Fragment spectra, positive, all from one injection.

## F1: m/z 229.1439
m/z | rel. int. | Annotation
67.055 | 18 | C5H7+
71.050 | 33 | C4H7O+
81.070 | 36 | C6H9+
93.070 | 70 | C7H9+
95.086 | 37 | C7H11+
105.070 | 70 | C8H9+
123.080 | 26 | C8H11O+
133.101 | 100 | C10H13+
141.091 | 28 | C8H13O2+
147.117 | 97 | C11H15+
151.112 | 43 | C10H15O+
165.128 | 67 | C11H17O+
182.118 | 30 | 
193.122 | 39 | C12H17O2+
Call: Likely formula C12H20O4 ([M+H]+, ion C12H21O4+). Observed at 2.1 min.

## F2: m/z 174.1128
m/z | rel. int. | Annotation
86.097 | 100 | C5H12N+
87.100 | 5 | 
128.107 | 48 | C7H14NO+
129.110 | 5 | 
132.102 | 16 | C6H14NO2+
Call: N-acetyl-l-leucine, C8H15NO3, [M+H]+, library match (level 2). SMILES C(C)(C)CC(NC(C)=O)C(=O)O Alternative with the same formula: N-Acetyl-D-allo-isoleucine (CCC(C)C(NC(C)=O)C(=O)O). Class: Organic acids and derivatives > Carboxylic acids and derivatives. Observed at 2.2 min.

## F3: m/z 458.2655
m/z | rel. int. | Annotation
72.081 | 93 | C4H10N+
107.049 | 13 | C7H7O+
112.112 | 8 | C7H14N+
165.055 | 8 | C9H9O3+
205.134 | 18 | C12H17N2O+
206.118 | 100 | C12H16NO2+
207.121 | 12 | 
221.129 | 12 | C12H17N2O2+
222.113 | 63 | C12H16NO3+
223.116 | 8 | 
236.128 | 7 | C13H18NO3+
276.207 | 7 | C16H26N3O+
277.191 | 7 | C16H25N2O2+
458.265 | 43 | C25H36N3O5+ precursor
Call: Likely formula C25H35N3O5 ([M+H]+, ion C25H36N3O5+). Likely class: Phenols. Observed at 2.3 min.
Candidates for C25H35N3O5 [M+H]+, with the chance of each: NCCCCN(CCCNC(=O)CCc1ccc(O)cc1)C(=O)CCc1ccc(O)c(O)c1 (in silico) (10%); NCCCCN(CCCNC(=O)CCc1ccc(O)c(O)c1)C(=O)CCc1ccc(O)cc1 (in silico) (6%); not listed (84%)

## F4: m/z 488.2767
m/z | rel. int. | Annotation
70.066 | 12 | C4H8N+
72.081 | 100 | C4H10N+
86.097 | 10 | C5H12N+
112.112 | 9 | C7H14N+
123.044 | 9 | C7H7O2+
137.060 | 27 | C8H9O2+
165.055 | 9 | C9H9O3+
221.129 | 13 | C12H17N2O2+
222.113 | 76 | C12H16NO3+
223.116 | 9 | 
235.144 | 17 | C13H19N2O2+
236.129 | 100 | C13H18NO3+
237.132 | 14 | 
488.276 | 30 | C26H38N3O6+ precursor
Call: Ion formula C26H38N3O6+; adduct and structure open. Likely class: Phenols. Observed at 2.4 min.

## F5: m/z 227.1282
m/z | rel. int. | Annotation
67.055 | 13 | C5H7+
71.050 | 11 | C4H7O+
85.065 | 100 | C5H9O+
111.044 | 12 | C6H7O2+
119.086 | 15 | C9H11+
121.101 | 14 | 
131.086 | 49 | C10H11+
145.101 | 24 | C11H13+
149.096 | 52 | C10H13O+
163.112 | 21 | C11H15O+
167.107 | 31 | C10H15O2+
191.107 | 54 | C12H15O2+
209.117 | 43 | C12H17O3+
227.128 | 17 | C12H19O4+ precursor
Call: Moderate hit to 12-hydroxyjasmonic acid, O=C(O)CC1CCC(=O)C1CC=CCCO; C12H18O4 as [M+H]+. The formula is firmer than the structure. Belongs to Fatty Acyls. Observed at 2.4 min.

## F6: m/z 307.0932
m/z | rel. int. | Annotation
70.066 | 9 | C4H8N+
130.065 | 48 | C9H8N+
132.044 | 8 | C8H6NO+
146.060 | 8 | C9H8NO+
157.076 | 100 | C10H9N2+
158.060 | 78 | C10H8NO+
158.080 | 11 | 
159.064 | 13 | 
175.087 | 60 | C10H11N2O+
203.082 | 10 | C11H11N2O2+
243.077 | 12 | C13H11N2O3+
245.092 | 8 | C13H13N2O3+
261.087 | 41 | C13H13N2O4+
289.082 | 12 | C14H13N2O5+
Call: Likely formula C14H14N2O6 ([M+H]+, ion C14H15N2O6+). Observed at 2.1 min.

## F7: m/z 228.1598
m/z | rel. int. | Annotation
69.070 | 5 | C5H9+
91.054 | 11 | C7H7+
93.070 | 7 | C7H9+
105.070 | 9 | C8H9+
131.086 | 10 | C10H11+
133.101 | 100 | C10H13+
134.105 | 10 | 
147.117 | 18 | C11H15+
151.112 | 29 | C10H15O+
155.070 | 11 | C8H11O3+
175.112 | 11 | C12H15O+
183.092 | 6 | 
193.123 | 23 | C12H17O2+
211.133 | 10 | C12H19O3+
Call: Ion formula C12H22NO3+; adduct and structure open. Observed at 2.3 min.

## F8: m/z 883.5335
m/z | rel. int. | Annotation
72.081 | 54 | C4H10N+
107.049 | 10 | C7H7O+
149.060 | 4 | C9H9O2+
205.134 | 20 | C12H17N2O+
206.118 | 100 | C12H16NO2+
207.121 | 11 | 
220.134 | 8 | C13H18NO2+
276.208 | 9 | C16H26N3O+
277.192 | 9 | C16H25N2O2+
294.218 | 6 | C16H28N3O2+
442.271 | 71 | C25H36N3O4+
443.274 | 18 | 
Call: Ion formula C50H71N6O8+; adduct and structure open. Observed at 2.5 min.

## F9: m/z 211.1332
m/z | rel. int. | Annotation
69.070 | 12 | C5H9+
91.054 | 14 | C7H7+
93.070 | 11 | C7H9+
105.034 | 23 | 
105.070 | 12 | C8H9+
133.101 | 100 | C10H13+
134.105 | 12 | 
147.117 | 23 | C11H15+
149.060 | 38 | 
151.112 | 53 | C10H15O+
155.071 | 16 | C8H11O3+
175.112 | 13 | C12H15O+
193.123 | 23 | C12H17O2+
211.133 | 21 | C12H19O3+ precursor
Call: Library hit: Jasmonic acid; C12H18O3; [M+H]+; CCC=CCC1C(=O)CCC1CC(=O)O. Belongs to Lipids and lipid-like molecules / Fatty Acyls. Observed at 2.5 min.

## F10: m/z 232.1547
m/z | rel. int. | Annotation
62.061 | 22 | C2H8NO+
97.101 | 5 | C7H13+
124.112 | 5 | C8H14N+
125.096 | 5 | C8H13O+
170.118 | 5 | C9H16NO2+
196.133 | 57 | C11H18NO2+
197.137 | 8 | 
214.144 | 100 | C11H20NO3+
215.147 | 13 | 
Call: Ion formula C11H22NO4+; adduct and structure open. Likely class: Hydroxy acids and derivatives. Observed at 2.4 min.

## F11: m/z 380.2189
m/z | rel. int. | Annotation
74.060 | 6 | C3H8NO+
86.097 | 15 | C5H12N+
101.071 | 14 | C4H9N2O+
142.123 | 6 | C8H16NO+
143.118 | 5 | C7H15N2O+
187.144 | 100 | C9H19N2O2+
188.148 | 10 | 
215.139 | 17 | C10H19N2O3+
Call: Likely formula C19H29N3O5 ([M+H]+, ion C19H30N3O5+). Likely class: Polypeptides. Observed at 2.6 min.
Candidates for C19H29N3O5 [M+H]+, with the chance of each: Thr-Ile-Phe, CCC(C)C(NC(=O)C(N)C(C)O)C(=O)NC(Cc1ccccc1)C(=O)O (44%); Thr-Leu-Phe, CC(C)CC(NC(=O)C(N)C(C)O)C(=O)NC(Cc1ccccc1)C(=O)O (7%); not listed (49%)

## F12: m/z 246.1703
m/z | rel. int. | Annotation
67.055 | 12 | C5H7+
69.070 | 9 | C5H9+
81.070 | 14 | C6H9+
86.097 | 69 | 
91.054 | 10 | C7H7+
95.086 | 10 | C7H11+
131.086 | 10 | C10H11+
133.101 | 100 | C10H13+
147.117 | 25 | C11H15+
151.112 | 29 | C10H15O+
155.070 | 13 | 
175.112 | 16 | C12H15O+
193.123 | 36 | C12H17O2+
211.133 | 28 | C12H19O3+
Call: Ion formula C12H24NO4+; adduct and structure open. Observed at 2.2 min.

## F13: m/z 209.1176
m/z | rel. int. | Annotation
71.050 | 36 | C4H7O+
91.054 | 29 | C7H7+
105.034 | 26 | C7H5O+
107.086 | 20 | C8H11+
120.081 | 53 | 
131.086 | 77 | C10H11+
133.101 | 100 | C10H13+
145.101 | 26 | C11H13+
147.117 | 28 | C11H15+
149.060 | 61 | C9H9O2+
149.096 | 44 | C10H13O+
175.112 | 22 | 
193.122 | 28 | 
209.118 | 21 | C12H17O3+ precursor
Call: The ion is best explained as C12H17O3+. Observed at 2.3 min.

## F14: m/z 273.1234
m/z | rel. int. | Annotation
70.065 | 13 | C4H8N+
71.050 | 9 | C4H7O+
72.081 | 7 | C4H10N+
81.070 | 8 | C6H9+
84.081 | 7 | C5H10N+
125.096 | 23 | C8H13O+
182.118 | 8 | 
209.108 | 38 | C14H13N2+
219.138 | 7 | 
228.123 | 10 | 
255.113 | 100 | C15H15N2O2+
256.117 | 16 | 
256.191 | 11 | 
273.123 | 26 | C15H17N2O3+ precursor
Call: Likely formula C15H16N2O3 ([M+H]+, ion C15H17N2O3+). Observed at 2.3 min.

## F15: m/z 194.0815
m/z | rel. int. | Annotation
76.040 | 77 | C2H6NO2+
91.054 | 100 | C7H7+ benzyl/tropylium
92.058 | 7 | 
135.044 | 7 | C8H7O2+
Call: C10H11NO3, seen as [M+H]+; assigned to Phenylacetylglycine, O=C(O)CNC(=O)Cc1ccccc1. Likely class: Carboxylic acids and derivatives. Observed at 2.1 min.
Candidates for C10H11NO3 [M+H]+, with the chance of each: Phenylacetylglycine, O=C(O)CNC(=O)Cc1ccccc1 (93%); not listed (7%)

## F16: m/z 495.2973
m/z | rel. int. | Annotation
56.050 | 14 | C3H6N+
84.081 | 47 | C5H10N+
98.097 | 26 | C6H12N+
100.076 | 66 | C5H10NO+
112.112 | 74 | C7H14N+
129.139 | 20 | C7H17N2+
155.118 | 51 | C8H15N2O+
213.091 | 13 | C14H13O2+
225.091 | 24 | C15H13O2+
253.086 | 14 | C16H13O3+
271.097 | 16 | C16H15O4+
452.255 | 12 | C26H34N3O4+
466.271 | 24 | C27H36N3O4+
495.297 | 100 | C28H39N4O4+ precursor
Call: Likely formula C28H38N4O4 ([M+H]+, ion C28H39N4O4+). Likely class: Macrolactams. Observed at 2.2 min.
Candidates for C28H38N4O4 [M+H]+, with the chance of each: O=C1CC2NCCCNCCCCN(CCCN1)C(=O)CCc1ccc(O)c(c1)Oc1ccc2cc1 (in silico) (17%); O=C1CC2NCCCNCCCCN(CCCN1)C(=O)C(Cc1ccc(O)cc1)c1cc2ccc1O (in silico) (3%); not listed (80%)

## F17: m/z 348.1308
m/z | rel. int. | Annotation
72.081 | 6 | C4H10N+
84.081 | 8 | C5H10N+
86.097 | 7 | C5H12N+
121.065 | 6 | C8H9O+
123.044 | 11 | C7H7O2+
132.044 | 23 | C8H6NO+
150.055 | 7 | C8H8NO2+
173.129 | 7 | 
188.092 | 16 | C8H14NO4+
206.118 | 9 | C12H16NO2+
244.108 | 13 | C13H14N3O2+
330.120 | 100 | C15H16N5O4+
331.124 | 14 | 
348.130 | 54 | C15H18N5O5+ precursor
Call: Ion formula probably C15H18N5O5+. This ion alone may not settle the call. Observed at 2.1 min.

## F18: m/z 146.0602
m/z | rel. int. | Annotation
91.054 | 1 | C7H7+
118.065 | 3 | C8H8N+
128.050 | 11 | C9H6N+
129.053 | 1 | 
146.060 | 100 | C9H8NO+ precursor
Call: Ion formula C9H8NO+; adduct and structure open. Likely class: Isoquinolines and derivatives. Observed at 2.3 min.

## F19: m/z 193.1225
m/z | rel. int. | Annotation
67.055 | 10 | C5H7+
91.054 | 21 | C7H7+
105.070 | 13 | C8H9+
131.086 | 10 | C10H11+
133.101 | 100 | C10H13+
134.105 | 11 | 
135.044 | 9 | C8H7O2+
147.117 | 9 | C11H15+
175.112 | 6 | C12H15O+
193.122 | 12 | C12H17O2+ precursor
Call: Ion formula C12H17O2+; adduct and structure open. Observed at 2.2 min.

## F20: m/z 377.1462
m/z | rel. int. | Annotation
57.034 | 7 | C3H5O+
69.034 | 15 | C4H5O+
70.066 | 24 | 
71.050 | 7 | C4H7O+
86.097 | 5 | 
99.044 | 10 | C5H7O2+
133.102 | 7 | 
172.087 | 6 | C10H10N3+
185.092 | 19 | 
193.123 | 5 | 
216.077 | 5 | C11H10N3O2+
243.088 | 100 | C12H11N4O2+
244.092 | 13 | 
377.146 | 82 | C17H21N4O6+ precursor
Call: [M+H]+ of C17H20N4O6. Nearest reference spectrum Riboflavin, Cc1cc2nc3c(=O)[nH]c(=O)nc-3n(CC(O)C(O)C(O)CO)c2cc1C; the fit is partial, so an isomer is as likely. Compound class: Pteridines and derivatives. Observed at 2.3 min.

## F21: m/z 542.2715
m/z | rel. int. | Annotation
70.066 | 19 | C4H8N+
86.097 | 100 | C5H12N+
166.087 | 19 | C9H12NO2+
187.144 | 34 | C9H19N2O2+
199.144 | 22 | C10H19N2O2+
200.092 | 20 | C9H14NO4+
221.129 | 27 | C12H17N2O2+
229.155 | 19 | C11H21N2O3+
251.139 | 22 | C13H19N2O3+
265.155 | 42 | C14H21N2O3+
279.171 | 29 | C15H23N2O3+
293.150 | 19 | C15H21N2O4+
295.166 | 25 | C15H23N2O4+
313.176 | 20 | C15H25N2O5+
Call: Likely formula C25H39N3O10 ([M+H]+, ion C25H40N3O10+). Observed at 2.5 min.
Candidates for C25H39N3O10 [M+H]+, with the chance of each: CC(C)CC(NC(=O)C(NCC(=O)C(O)C(O)C(O)CO)C(C)O)C(=O)NC(Cc1ccccc1)C(=O)O (in silico) (16%); CCC(C)C(NC(=O)C(NCC(=O)C(O)C(O)C(O)CO)C(C)O)C(=O)NC(Cc1ccccc1)C(=O)O (in silico) (3%); not listed (81%)

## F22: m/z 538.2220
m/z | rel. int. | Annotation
72.081 | 100 | C4H10N+
107.049 | 7 | C7H7O+
165.055 | 10 | C9H9O3+
206.118 | 83 | C12H16NO2+
207.121 | 10 | 
220.134 | 8 | C13H18NO2+
221.129 | 14 | C12H17N2O2+
222.113 | 73 | C12H16NO3+
223.116 | 9 | 
277.191 | 23 | C16H25N2O2+
293.186 | 8 | C16H25N2O3+
294.218 | 26 | C16H28N3O2+
458.265 | 52 | C25H36N3O5+
459.269 | 16 | 
Call: Likely formula C25H35N3O8S ([M+H]+, ion C25H36N3O8S+). Observed at 2.4 min.

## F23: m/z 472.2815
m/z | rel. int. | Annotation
72.081 | 100 | C4H10N+
107.049 | 16 | C7H7O+
112.112 | 9 | C7H14N+
137.060 | 22 | C8H9O2+
179.071 | 7 | C10H11O3+
205.134 | 17 | C12H17N2O+
206.118 | 94 | C12H16NO2+
207.121 | 13 | 
220.133 | 7 | C13H18NO2+
235.144 | 15 | C13H19N2O2+
236.128 | 75 | C13H18NO3+
237.132 | 10 | 
277.191 | 7 | C16H25N2O2+
472.281 | 36 | C26H38N3O5+ precursor
Call: Likely formula C26H37N3O5 ([M+H]+, ion C26H38N3O5+). Likely class: Phenols. Observed at 2.5 min.
Candidates for C26H37N3O5 [M+H]+, with the chance of each: COc1cc(CCC(=O)NCCCN(CCCCN)C(=O)CCc2ccc(O)cc2)ccc1O (in silico) (12%); COc1cc(CCC(=O)N(CCCCN)CCCNC(=O)CCc2ccc(O)cc2)ccc1O (in silico) (5%); not listed (83%)

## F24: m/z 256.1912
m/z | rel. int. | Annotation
69.070 | 3 | C5H9+
79.054 | 3 | C6H7+
81.070 | 6 | C6H9+
87.044 | 4 | C4H7O2+
97.065 | 4 | C6H9O+
105.070 | 5 | C8H9+
107.086 | 6 | C8H11+
121.065 | 6 | C8H9O+
126.022 | 4 | 
135.081 | 3 | C9H11O+
149.060 | 8 | 
220.170 | 6 | C14H22NO+
238.180 | 11 | C14H24NO2+
256.191 | 100 | C14H26NO3+ precursor
Call: Ion formula C14H26NO3+; adduct and structure open. Observed at 2.1 min.

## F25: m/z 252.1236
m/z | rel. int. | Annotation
86.060 | 100 | C4H8NO+
87.044 | 6 | C4H7O2+
104.071 | 15 | C4H10NO2+
107.049 | 31 | C7H7O+
Call: Likely formula C13H17NO4 ([M+H]+, ion C13H18NO4+). Likely class: Carboxylic acids and derivatives. Observed at 2.1 min.
Candidates for C13H17NO4 [M+H]+, with the chance of each: O=C(O)CCCNC(=O)CCc1ccc(O)cc1 (in silico) (21%); not listed (79%)

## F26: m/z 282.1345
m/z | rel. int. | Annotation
81.070 | 14 | C6H9+
86.060 | 91 | C4H8NO+
87.044 | 12 | C4H7O2+
95.086 | 14 | C7H11+
104.071 | 38 | C4H10NO2+
120.081 | 9 | C8H10N+
137.060 | 100 | C8H9O2+
137.133 | 10 | C10H17+
144.081 | 41 | C10H10N+
146.060 | 15 | C9H8NO+
179.071 | 79 | C10H11O3+
180.074 | 11 | 
188.071 | 18 | C11H10NO2+
282.134 | 16 | C14H20NO5+ precursor
Call: Likely formula C14H19NO5 ([M+H]+, ion C14H20NO5+). Observed at 2.2 min.
Candidates for C14H19NO5 [M+H]+, with the chance of each: COc1cc(CCC(=O)NCCCC(=O)O)ccc1O (48%); not listed (52%)

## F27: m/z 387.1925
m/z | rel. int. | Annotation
60.081 | 99 | C3H10N+
70.066 | 19 | C4H8N+
86.097 | 24 | C5H12N+
89.060 | 29 | 
107.049 | 64 | C7H7O+
121.065 | 56 | C8H9O+
136.076 | 39 | C8H10NO+
147.044 | 24 | C9H7O2+
162.055 | 100 | C9H8NO2+
164.071 | 37 | C9H10NO2+
182.081 | 38 | C9H12NO3+
208.060 | 25 | C10H10NO4+
222.077 | 41 | C11H12NO4+
387.193 | 71 | C21H27N2O5+ precursor
Call: Likely formula C21H27N2O5 ([M]+, ion C21H27N2O5+). Likely class: Carboxylic acids and derivatives. Observed at 2.1 min.
Candidates for C21H27N2O5 [M]+, with the chance of each: C[N+](C)(C)C(Cc1ccc(O)cc1)C(=O)NC(Cc1ccc(O)cc1)C(=O)O (in silico) (22%); not listed (78%)

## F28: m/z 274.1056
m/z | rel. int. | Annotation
58.066 | 4 | C3H8N+
70.066 | 4 | C4H8N+
74.060 | 13 | C3H8NO+
86.097 | 42 | C5H12N+
116.071 | 7 | C5H10NO2+
121.065 | 3 | C8H9O+
132.102 | 24 | C6H14NO2+
151.076 | 3 | C9H11O2+
165.055 | 4 | C9H9O3+
182.118 | 3 | C10H16NO2+
223.133 | 5 | 
239.092 | 4 | 
257.092 | 4 | 
274.105 | 100 | C13H17NNaO4+ precursor
Call: Likely formula C13H17NO4 ([M+Na]+, ion C13H17NNaO4+). Likely class: Carboxylic acids and derivatives. This ion alone may not settle the call. Observed at 2.1 min.

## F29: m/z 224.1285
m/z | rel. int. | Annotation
58.066 | 17 | C3H8N+
60.081 | 11 | C3H10N+
79.054 | 10 | C6H7+
93.070 | 32 | C7H9+
95.049 | 4 | C6H7O+
113.964 | 5 | 
119.049 | 5 | C8H7O+
121.065 | 23 | C8H9O+
141.959 | 7 | 
155.975 | 4 | 
163.112 | 4 | C11H15O+
165.055 | 37 | C9H9O3+
166.058 | 4 | 
224.128 | 100 | C12H18NO3+ precursor
Call: Ion formula C12H18NO3+; adduct and structure open. Observed at 2.1 min.

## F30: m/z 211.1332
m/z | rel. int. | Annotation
71.050 | 14 | C4H7O+
81.070 | 8 | C6H9+
93.070 | 14 | C7H9+
105.034 | 56 | C7H5O+
123.081 | 8 | C8H11O+
133.101 | 14 | C10H13+
137.060 | 15 | C8H9O2+
147.117 | 15 | C11H15+
149.060 | 100 | C9H9O2+
150.063 | 10 | 
151.112 | 8 | C10H15O+
165.055 | 13 | 
165.128 | 17 | C11H17O+
193.122 | 12 | C12H17O2+
Call: Ion formula C12H19O3+; adduct and structure open. Observed at 2.1 min.

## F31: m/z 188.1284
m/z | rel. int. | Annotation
71.050 | 53 | C4H7O+
81.070 | 21 | C6H9+
93.070 | 28 | C7H9+
109.065 | 23 | C7H9O+
109.101 | 24 | C8H13+
110.097 | 32 | C7H12N+
111.081 | 63 | C7H11O+
125.096 | 50 | C8H13O+
138.092 | 100 | C8H12NO+
153.091 | 42 | C9H13O2+
156.102 | 51 | C8H14NO2+
162.055 | 30 | 
170.118 | 64 | C9H16NO2+
171.138 | 25 | 
Call: Ion formula C9H18NO3+; adduct and structure open. Observed at 2.2 min.

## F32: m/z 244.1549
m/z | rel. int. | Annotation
85.065 | 62 | C5H9O+
107.086 | 12 | C8H11+
121.065 | 14 | C8H9O+
121.101 | 18 | 
131.086 | 89 | C10H11+
133.101 | 25 | C10H13+
145.101 | 32 | C11H13+
149.096 | 57 | C10H13O+
163.112 | 23 | C11H15O+
167.107 | 18 | C10H15O2+
191.107 | 67 | C12H15O2+
209.117 | 100 | C12H17O3+
210.121 | 13 | 
227.128 | 25 | C12H19O4+
Call: Ion formula C12H22NO4+; adduct and structure open. Likely class: Fatty Acyls. Observed at 2.4 min.

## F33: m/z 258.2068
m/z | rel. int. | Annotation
70.065 | 2 | C4H8N+
117.070 | 3 | C9H9+
222.186 | 7 | C14H24NO+
240.196 | 37 | C14H26NO2+
241.200 | 6 | 
258.207 | 100 | C14H28NO3+ precursor
Call: Likely formula C14H27NO3 ([M+H]+, ion C14H28NO3+). Observed at 2.4 min.
Candidates for C14H27NO3 [M+H]+, with the chance of each: CC1NC(CCCCCCCC(=O)O)CCC1O (21%); not listed (79%)

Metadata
Source: Mus musculus
Instrument: Q Exactive
Study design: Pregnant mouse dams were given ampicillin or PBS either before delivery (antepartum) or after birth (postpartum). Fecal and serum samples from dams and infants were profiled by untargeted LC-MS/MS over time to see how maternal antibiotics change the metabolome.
Material: feces
Method: C18 positive mode DDA Q Exactive
Data set: Maternal Infant Mouse Antibiotics
Keywords: antibiotics, milk
Repository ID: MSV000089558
